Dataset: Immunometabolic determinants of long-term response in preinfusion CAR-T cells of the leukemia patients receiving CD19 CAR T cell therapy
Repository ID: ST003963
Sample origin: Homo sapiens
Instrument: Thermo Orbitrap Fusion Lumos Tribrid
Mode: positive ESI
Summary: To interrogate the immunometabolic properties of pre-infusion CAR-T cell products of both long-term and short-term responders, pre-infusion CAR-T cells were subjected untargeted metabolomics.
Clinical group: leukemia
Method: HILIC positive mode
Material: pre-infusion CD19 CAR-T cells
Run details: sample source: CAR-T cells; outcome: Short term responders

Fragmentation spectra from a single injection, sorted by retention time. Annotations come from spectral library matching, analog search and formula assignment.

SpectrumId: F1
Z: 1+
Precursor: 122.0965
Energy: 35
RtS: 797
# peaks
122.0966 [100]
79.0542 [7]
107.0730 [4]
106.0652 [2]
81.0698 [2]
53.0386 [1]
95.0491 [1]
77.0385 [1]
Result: Ion formula C8H12N+; adduct and structure open. Class: Pyridines and derivatives.
Fragment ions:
53.0386 C4H5+
77.0385 C6H5+
79.0542 C6H7+
81.0698 C6H9+
106.0652 C7H8N+
107.0730 C7H9N+•
122.0966 C8H12N+ (precursor)

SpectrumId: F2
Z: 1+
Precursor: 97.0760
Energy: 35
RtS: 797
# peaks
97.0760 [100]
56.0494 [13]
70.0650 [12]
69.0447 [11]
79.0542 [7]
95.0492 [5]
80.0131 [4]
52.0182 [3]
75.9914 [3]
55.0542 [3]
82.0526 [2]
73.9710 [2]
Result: Ion formula C5H9N2+; adduct and structure open.
Fragment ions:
52.0182 C3H2N+
55.0542 C4H7+
56.0494 C3H6N+
69.0447 C3H5N2+
70.0650 C4H8N+
97.0760 C5H9N2+ (precursor)

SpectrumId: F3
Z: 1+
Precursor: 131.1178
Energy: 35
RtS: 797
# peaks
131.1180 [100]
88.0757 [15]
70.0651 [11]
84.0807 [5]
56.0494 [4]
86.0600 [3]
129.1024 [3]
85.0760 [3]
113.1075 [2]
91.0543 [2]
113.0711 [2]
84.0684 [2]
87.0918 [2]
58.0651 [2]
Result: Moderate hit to 1-Piperazineethanol, OCCN1CCNCC1; C6H14N2O as [M+H]+. The formula is firmer than the structure.
Fragment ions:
56.0494 C3H6N+
58.0651 C3H8N+
70.0651 C4H8N+
84.0807 C5H10N+
88.0757 C4H10NO+
113.1075 C6H13N2+
131.1180 C6H15N2O+ (precursor)
